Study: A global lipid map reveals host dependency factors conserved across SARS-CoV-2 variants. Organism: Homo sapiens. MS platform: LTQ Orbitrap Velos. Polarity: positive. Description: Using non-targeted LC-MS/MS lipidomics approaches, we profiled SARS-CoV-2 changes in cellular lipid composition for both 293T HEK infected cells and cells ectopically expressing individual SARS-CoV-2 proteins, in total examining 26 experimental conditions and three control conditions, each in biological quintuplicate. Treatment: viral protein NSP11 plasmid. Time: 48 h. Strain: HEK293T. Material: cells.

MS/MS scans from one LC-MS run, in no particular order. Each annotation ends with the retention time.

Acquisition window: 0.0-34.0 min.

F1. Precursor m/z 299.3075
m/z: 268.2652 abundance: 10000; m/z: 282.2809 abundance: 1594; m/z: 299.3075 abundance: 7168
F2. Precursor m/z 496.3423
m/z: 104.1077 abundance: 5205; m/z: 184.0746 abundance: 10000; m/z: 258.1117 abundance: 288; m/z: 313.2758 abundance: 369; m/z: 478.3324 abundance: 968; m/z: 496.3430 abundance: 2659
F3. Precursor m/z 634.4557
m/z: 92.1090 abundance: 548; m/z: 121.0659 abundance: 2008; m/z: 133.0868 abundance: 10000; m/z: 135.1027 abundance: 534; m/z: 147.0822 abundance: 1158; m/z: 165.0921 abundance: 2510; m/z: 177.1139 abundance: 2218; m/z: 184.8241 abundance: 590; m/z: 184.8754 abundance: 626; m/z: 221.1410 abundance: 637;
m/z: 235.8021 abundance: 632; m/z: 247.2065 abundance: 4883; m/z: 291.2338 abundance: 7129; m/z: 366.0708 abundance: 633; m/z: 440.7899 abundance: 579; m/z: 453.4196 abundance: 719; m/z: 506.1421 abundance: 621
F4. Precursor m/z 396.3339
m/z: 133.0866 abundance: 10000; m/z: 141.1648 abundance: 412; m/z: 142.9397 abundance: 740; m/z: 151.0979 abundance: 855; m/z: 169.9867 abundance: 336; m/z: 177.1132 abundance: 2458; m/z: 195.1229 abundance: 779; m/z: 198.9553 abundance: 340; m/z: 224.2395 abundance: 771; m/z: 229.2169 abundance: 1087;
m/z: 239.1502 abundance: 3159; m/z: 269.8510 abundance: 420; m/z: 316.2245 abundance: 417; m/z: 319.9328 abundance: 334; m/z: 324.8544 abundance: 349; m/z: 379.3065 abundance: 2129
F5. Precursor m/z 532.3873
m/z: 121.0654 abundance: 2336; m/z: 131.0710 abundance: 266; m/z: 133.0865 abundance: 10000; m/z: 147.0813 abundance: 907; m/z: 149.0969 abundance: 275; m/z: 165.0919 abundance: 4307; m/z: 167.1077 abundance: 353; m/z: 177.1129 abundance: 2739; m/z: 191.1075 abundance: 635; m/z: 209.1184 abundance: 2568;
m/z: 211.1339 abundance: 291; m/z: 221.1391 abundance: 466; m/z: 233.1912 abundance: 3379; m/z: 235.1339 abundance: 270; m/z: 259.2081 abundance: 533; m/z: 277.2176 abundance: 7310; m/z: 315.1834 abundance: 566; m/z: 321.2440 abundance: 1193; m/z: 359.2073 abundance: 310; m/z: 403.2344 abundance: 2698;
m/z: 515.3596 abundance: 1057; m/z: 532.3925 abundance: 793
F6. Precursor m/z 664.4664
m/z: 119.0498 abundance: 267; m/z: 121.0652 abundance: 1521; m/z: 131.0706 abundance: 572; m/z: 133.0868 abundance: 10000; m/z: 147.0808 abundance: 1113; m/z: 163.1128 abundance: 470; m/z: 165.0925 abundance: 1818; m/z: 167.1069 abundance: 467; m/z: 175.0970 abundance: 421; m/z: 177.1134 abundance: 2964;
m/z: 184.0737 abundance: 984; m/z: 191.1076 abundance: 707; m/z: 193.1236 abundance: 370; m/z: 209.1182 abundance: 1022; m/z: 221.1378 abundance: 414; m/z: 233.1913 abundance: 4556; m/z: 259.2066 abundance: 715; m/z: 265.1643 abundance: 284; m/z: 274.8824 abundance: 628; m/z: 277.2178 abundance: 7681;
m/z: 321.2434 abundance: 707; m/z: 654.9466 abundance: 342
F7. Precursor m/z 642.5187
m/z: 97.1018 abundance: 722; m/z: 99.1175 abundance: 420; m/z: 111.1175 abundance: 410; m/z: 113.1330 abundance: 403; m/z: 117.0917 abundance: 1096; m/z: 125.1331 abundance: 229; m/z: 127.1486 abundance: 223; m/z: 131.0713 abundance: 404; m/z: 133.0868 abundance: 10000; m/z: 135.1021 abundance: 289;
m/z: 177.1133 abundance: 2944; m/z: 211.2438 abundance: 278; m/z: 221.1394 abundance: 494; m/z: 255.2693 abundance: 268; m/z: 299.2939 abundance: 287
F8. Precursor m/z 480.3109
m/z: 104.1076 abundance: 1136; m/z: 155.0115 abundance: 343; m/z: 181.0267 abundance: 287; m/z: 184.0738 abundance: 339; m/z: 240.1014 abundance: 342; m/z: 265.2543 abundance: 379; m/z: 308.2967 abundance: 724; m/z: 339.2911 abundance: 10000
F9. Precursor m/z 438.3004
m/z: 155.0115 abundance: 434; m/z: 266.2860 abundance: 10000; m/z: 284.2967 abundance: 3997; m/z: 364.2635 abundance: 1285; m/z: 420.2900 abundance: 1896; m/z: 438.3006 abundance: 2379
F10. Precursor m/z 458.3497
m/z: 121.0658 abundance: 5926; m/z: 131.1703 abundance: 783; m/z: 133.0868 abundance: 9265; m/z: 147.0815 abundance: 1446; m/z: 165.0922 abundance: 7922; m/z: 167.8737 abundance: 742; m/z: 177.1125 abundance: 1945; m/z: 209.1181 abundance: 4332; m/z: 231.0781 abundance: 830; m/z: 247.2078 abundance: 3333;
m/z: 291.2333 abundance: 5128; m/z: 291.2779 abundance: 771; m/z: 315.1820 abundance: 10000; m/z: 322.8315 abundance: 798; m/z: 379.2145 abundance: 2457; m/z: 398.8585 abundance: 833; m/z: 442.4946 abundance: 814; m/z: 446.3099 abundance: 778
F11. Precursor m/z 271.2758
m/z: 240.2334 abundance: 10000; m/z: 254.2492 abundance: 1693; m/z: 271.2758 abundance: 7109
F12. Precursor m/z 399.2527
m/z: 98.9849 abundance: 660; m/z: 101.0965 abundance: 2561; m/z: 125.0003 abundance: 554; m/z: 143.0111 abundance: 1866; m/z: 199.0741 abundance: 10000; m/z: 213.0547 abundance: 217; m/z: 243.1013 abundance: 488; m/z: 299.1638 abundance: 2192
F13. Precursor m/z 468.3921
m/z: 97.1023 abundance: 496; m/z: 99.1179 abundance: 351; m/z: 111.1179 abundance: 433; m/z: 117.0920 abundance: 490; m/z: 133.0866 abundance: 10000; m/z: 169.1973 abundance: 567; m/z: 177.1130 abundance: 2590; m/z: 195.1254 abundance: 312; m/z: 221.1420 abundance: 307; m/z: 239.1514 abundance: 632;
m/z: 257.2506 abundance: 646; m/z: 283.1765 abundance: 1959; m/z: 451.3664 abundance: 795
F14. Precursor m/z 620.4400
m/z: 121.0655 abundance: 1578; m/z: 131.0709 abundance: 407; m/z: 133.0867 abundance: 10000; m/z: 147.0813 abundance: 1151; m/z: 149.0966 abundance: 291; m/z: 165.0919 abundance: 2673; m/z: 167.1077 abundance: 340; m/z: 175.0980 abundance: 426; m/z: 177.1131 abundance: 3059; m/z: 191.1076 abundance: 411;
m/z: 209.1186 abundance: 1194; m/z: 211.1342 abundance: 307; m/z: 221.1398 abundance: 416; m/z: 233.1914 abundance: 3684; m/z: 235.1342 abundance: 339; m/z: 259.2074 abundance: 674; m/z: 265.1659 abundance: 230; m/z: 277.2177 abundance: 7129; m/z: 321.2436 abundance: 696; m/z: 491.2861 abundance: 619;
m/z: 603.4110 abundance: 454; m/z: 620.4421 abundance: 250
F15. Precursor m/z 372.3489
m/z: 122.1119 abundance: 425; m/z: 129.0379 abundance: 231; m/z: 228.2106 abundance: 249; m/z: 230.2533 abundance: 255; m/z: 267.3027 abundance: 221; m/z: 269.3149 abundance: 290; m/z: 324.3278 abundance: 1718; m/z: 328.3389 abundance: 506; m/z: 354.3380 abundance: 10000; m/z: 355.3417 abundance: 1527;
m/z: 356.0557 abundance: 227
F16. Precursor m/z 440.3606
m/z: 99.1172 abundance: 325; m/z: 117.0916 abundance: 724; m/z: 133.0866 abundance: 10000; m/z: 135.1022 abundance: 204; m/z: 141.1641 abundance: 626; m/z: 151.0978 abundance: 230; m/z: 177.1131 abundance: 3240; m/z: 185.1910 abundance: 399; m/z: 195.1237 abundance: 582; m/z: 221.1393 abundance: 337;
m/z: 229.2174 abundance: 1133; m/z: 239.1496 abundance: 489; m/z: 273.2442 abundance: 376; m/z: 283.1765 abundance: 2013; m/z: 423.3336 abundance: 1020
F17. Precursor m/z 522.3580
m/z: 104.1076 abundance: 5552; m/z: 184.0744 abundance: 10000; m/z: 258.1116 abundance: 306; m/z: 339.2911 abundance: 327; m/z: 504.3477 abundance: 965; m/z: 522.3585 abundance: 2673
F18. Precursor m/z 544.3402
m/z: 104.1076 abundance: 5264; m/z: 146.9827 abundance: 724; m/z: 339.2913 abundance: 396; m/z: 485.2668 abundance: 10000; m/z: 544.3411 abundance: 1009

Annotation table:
F1 (299.3075): Likely formula C18H38N2O ([M+H]+, ion C18H39N2O+). It comes off at 7.3 min.
Annotated peaks: 299.3075 C18H39N2O+ (precursor) | 282.2809 C18H36NO+ (NH3 lost) | 268.2652 C17H34NO+ (CH5N lost)
Structure candidates for C18H38N2O [M+H]+, most likely first: N-[3-(methylamino)propyl]tetradecanamide, CCCCCCCCCCCCCC(=O)NCCCNC, p=0.44 | other, p=0.56
F2 (496.3423): Lipid: LPC 16:0 (C24H50NO7P, [M+H]+). It comes off at 7.6 min.
Annotated peaks: 496.3430 C24H51NO7P+ (precursor) | 478.3324 C24H49NO6P+ (H2O lost) | 184.0746 C5H15NO4P+ | 104.1077 C5H14NO+
F3 (634.4557): Nonoxynol-9, CCCCCCCCCc1ccc(OCCOCCOCCOCCOCCOCCOCCOCCOCCO)cc1 or a close isomer (C33H60O10, [M+NH4]+). It comes off at 5.6 min.
Annotated peaks: 291.2338 C19H31O2+ | 247.2065 C17H27O+ | 177.1139 C8H17O4+ | 165.0921 C10H13O2+ | 147.0822 C10H11O+ | 135.1027 C6H15O3+ | 133.0868 C6H13O3+ | 121.0659 C8H9O+
Structure candidates for C33H60O10 [M+NH4]+, most likely first: Nonoxynol-9, CCCCCCCCCc1ccc(OCCOCCOCCOCCOCCOCCOCCOCCOCCO)cc1, p=0.37 | CCC(C)CC(C)(CC)c1ccc(OCCOCCOCCOCCOCCOCCOCCOCCOCCO)cc1, p=0.06 | CCC(C)CCC(CC)c1ccc(OCCOCCOCCOCCOCCOCCOCCOCCOCCO)cc1, p=0.05 | CCCCCCC(C)(C)c1ccc(OCCOCCOCCOCCOCCOCCOCCOCCOCCO)cc1, p=0.04 | other, p=0.48
F4 (396.3339): Likely formula C20H42O6 ([M+NH4]+, ion C20H46NO6+). It comes off at 6.3 min.
Annotated peaks: 379.3065 C20H43O6+ (NH3 lost) | 239.1502 C10H23O6+ (C10H23N lost) | 195.1229 C8H19O5+ | 177.1132 C8H17O4+ | 151.0979 C6H15O4+ | 141.1648 C10H21+ | 133.0866 C6H13O3+
Structure candidates for C20H42O6 [M+NH4]+, most likely first: 2-[2-[2-[2-(2-decoxyethoxy)ethoxy]ethoxy]ethoxy]ethanol, CCCCCCCCCCOCCOCCOCCOCCOCCO, p=0.46 | CCCCCC(C)CCCOCCOCCOCCOCCOCCO, p=0.05 | CCCCCCC(C)CCOCCOCCOCCOCCOCCO, p=0.05 | CC(C)CCCCCCCOCCOCCOCCOCCOCCO, p=0.04 | CCCCCCCC(C)COCCOCCOCCOCCOCCO, p=0.03 | other, p=0.37
F5 (532.3873): The ion is C28H54NO8+. It comes off at 6.1 min.
Annotated peaks: 532.3925 C28H54NO8+ (precursor) | 515.3596 C28H51O8+ (NH3 lost) | 403.2344 C20H35O8+ (C8H19N lost) | 277.2176 C18H29O2+ | 233.1912 C16H25O+ | 209.1184 C12H17O3+ | 191.1075 C12H15O2+ | 165.0919 C10H13O2+ | 147.0813 C10H11O+ | 121.0654 C8H9O+
F6 (664.4664): Likely formula C34H62O11 ([M+NH4]+, ion C34H66NO11+). It comes off at 5.8 min.
Annotated peaks: 321.2434 C20H33O3+ | 277.2178 C18H29O2+ | 259.2066 C18H27O+ | 233.1913 C16H25O+ | 209.1182 C12H17O3+ | 191.1076 C12H15O2+ | 177.1134 C8H17O4+ | 175.0970 C8H15O4+ | 167.1069 C10H15O2+ | 165.0925 C10H13O2+ | 163.1128 C11H15O+ | 147.0808 C10H11O+ | 133.0868 C6H13O3+ | 131.0706 C6H11O3+ | 121.0652 C8H9O+
Structure candidates for C34H62O11 [M+NH4]+, most likely first: Oxtoxynol-10, CC(C)(C)CC(C)(C)c1ccc(OCCOCCOCCOCCOCCOCCOCCOCCOCCOCCO)cc1, p=0.47 | CCCCCCCCc1ccc(OCCOCCOCCOCCOCCOCCOCCOCCOCCOCCO)cc1, p=0.09 | CCCCCC(C)(C)c1ccc(OCCOCCOCCOCCOCCOCCOCCOCCOCCOCCO)cc1, p=0.03 | other, p=0.41
F7 (642.5187): Likely formula C33H68O10 ([M+NH4]+, ion C33H72NO10+). Estimated probability 0.99. It comes off at 7.3 min.
Annotated peaks: 221.1394 C10H21O5+ | 177.1133 C8H17O4+ | 133.0868 C6H13O3+ | 131.0713 C6H11O3+ | 117.0917 C6H13O2+ | 113.1330 C8H17+ | 111.1175 C8H15+ | 99.1175 C7H15+ | 97.1018 C7H13+
Structure candidates for C33H68O10 [M+NH4]+, most likely first: CCCCCCCCCCCCCCCOCCOCCOCCOCCOCCOCCOCCOCCOCCO, p=0.30 | CCCCCCCCC(C)CCCCCOCCOCCOCCOCCOCCOCCOCCOCCOCCO (in silico), p=0.03 | other, p=0.67
F8 (480.3109): [M+H]+ of LPE 18:1, C23H46NO7P (rule-based lipid annotation). It comes off at 8.1 min.
Annotated peaks: 339.2911 C21H39O3+ (C2H8NO4P lost) | 308.2967 C20H38NO+ (C3H9O6P lost)
F9 (438.3004): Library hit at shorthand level: LPE O-16:1 | C21H44NO6P | [M+H]+. It comes off at 8.6 min.
Annotated peaks: 438.3006 C21H45NO6P+ (precursor) | 420.2900 C21H43NO5P+ (H2O lost) | 284.2967 C18H38NO+ (C3H7O5P lost) | 266.2860 C18H36N+ (C3H9O6P lost) | 155.0115 C3H8O5P+
F10 (458.3497): Likely formula C25H44O6 ([M+NH4]+, ion C25H48NO6+). It comes off at 6.4 min.
Annotated peaks: 315.1820 C16H27O6+ (C9H21N lost) | 247.2078 C17H27O+ | 209.1181 C12H17O3+ | 165.0922 C10H13O2+ | 147.0815 C10H11O+ | 121.0658 C8H9O+
Structure candidates for C25H44O6 [M+NH4]+, most likely first: CCCCCCC(C)(C)c1ccc(OCCOCCOCCOCCOCCO)cc1, p=0.43 | CCCCCCCCCc1ccc(OCCOCCOCCOCCOCCO)cc1, p=0.11 | CCCCCC(C)(CC)c1ccc(OCCOCCOCCOCCOCCO)cc1, p=0.04 | CCC(C)CCC(CC)c1ccc(OCCOCCOCCOCCOCCO)cc1, p=0.04 | other, p=0.38
F11 (271.2758): Likely formula C16H34N2O ([M+H]+, ion C16H35N2O+). Estimated probability 0.99. It comes off at 5.7 min.
Annotated peaks: 271.2758 C16H35N2O+ (precursor) | 254.2492 C16H32NO+ (NH3 lost) | 240.2334 C15H30NO+ (CH5N lost)
Structure candidates for C16H34N2O [M+H]+, most likely first: N-[3-(methylamino)propyl]dodecanamide, CCCCCCCCCCCC(=O)NCCCNC, p=0.08 | N-(3-aminopropyl)-N-methyldodecanamide, CCCCCCCCCCCC(=O)N(C)CCCN, p=0.06 | other, p=0.86
F12 (399.2527): Level 3: C18H39O7P | [M+H]+ | Tri(butoxyethyl)phosphate or isomer | CCCCOCCOP(=O)(OCCOCCCC)OCCOCCCC. It comes off at 6.0 min.
Annotated peaks: 299.1638 C12H28O6P+ (C6H12O lost) | 243.1013 C8H20O6P+ (C10H20O lost) | 199.0741 C6H16O5P+ | 143.0111 C2H8O5P+ | 125.0003 C2H6O4P+ | 101.0965 C6H13O+ | 98.9849 H4O4P+
F13 (468.3921): Likely formula C24H50O7 ([M+NH4]+, ion C24H54NO7+). Estimated probability 0.99. It comes off at 7.6 min.
Annotated peaks: 451.3664 C24H51O7+ (NH3 lost) | 283.1765 C12H27O7+ (C12H27N lost) | 117.0920 C6H13O2+ | 111.1179 C8H15+ | 97.1023 C7H13+
Structure candidates for C24H50O7 [M+NH4]+, most likely first: Hexaethylene glycol monododecyl ether, CCCCCCCCCCCCOCCOCCOCCOCCOCCOCCO, p=0.55 | other, p=0.45
F14 (620.4400): Likely formula C32H58O10 ([M+NH4]+, ion C32H62NO10+). It comes off at 5.9 min.
Annotated peaks: 620.4421 C32H62NO10+ (precursor) | 321.2436 C20H33O3+ | 277.2177 C18H29O2+ | 259.2074 C18H27O+ | 233.1914 C16H25O+ | 221.1398 C10H21O5+ | 209.1186 C12H17O3+ | 191.1076 C12H15O2+ | 177.1131 C8H17O4+ | 175.0980 C8H15O4+ | 165.0919 C10H13O2+ | 147.0813 C10H11O+ | 133.0867 C6H13O3+ | 131.0709 C6H11O3+ | 121.0655 C8H9O+
Structure candidates for C32H58O10 [M+NH4]+, most likely first: Igepal CA, CC(C)(C)CC(C)(C)c1ccc(OCCOCCOCCOCCOCCOCCOCCOCCOCCO)cc1, p=0.44 | CCCCCCCCc1ccc(OCCOCCOCCOCCOCCOCCOCCOCCOCCO)cc1, p=0.14 | other, p=0.42
F15 (372.3489): The ion is C22H46NO3+. It comes off at 8.0 min.
Annotated peaks: 354.3380 C22H44NO2+ (H2O lost) | 324.3278 C21H42NO+ (CH4O2 lost)
F16 (440.3606): Likely formula C22H46O7 ([M+NH4]+, ion C22H50NO7+). Likely class: Organooxygen compounds. Estimated probability 1.00. It comes off at 6.2 min.
Annotated peaks: 423.3336 C22H47O7+ (NH3 lost) | 283.1765 C12H27O7+ (C10H23N lost) | 239.1496 C10H23O6+ | 229.2174 C14H29O2+ | 195.1237 C8H19O5+ | 177.1131 C8H17O4+ | 141.1641 C10H21+ | 133.0866 C6H13O3+ | 117.0916 C6H13O2+
Structure candidates for C22H46O7 [M+NH4]+, most likely first: CCCCCCCCCCOCCOCCOCCOCCOCCOCCO, p=0.48 | CC(C)CCCCCCCOCCOCCOCCOCCOCCOCCO, p=0.05 | other, p=0.47
F17 (522.3580): Level 3: LPC 18:1 | C26H52NO7P | [M+H]+. It comes off at 7.9 min.
Annotated peaks: 522.3585 C26H53NO7P+ (precursor) | 504.3477 C26H51NO6P+ (H2O lost) | 184.0744 C5H15NO4P+ | 104.1076 C5H14NO+
F18 (544.3402): Likely formula C26H52NO7P ([M+Na]+, ion C26H52NNaO7P+). Likely class: Glycerophospholipids. Estimated probability 0.96. It comes off at 7.9 min.
Annotated peaks: 544.3411 C26H52NNaO7P+ (precursor) | 485.2668 C23H43NaO7P+ (C3H9N lost) | 146.9827 C2H5NaO4P+ | 104.1076 C5H14NO+
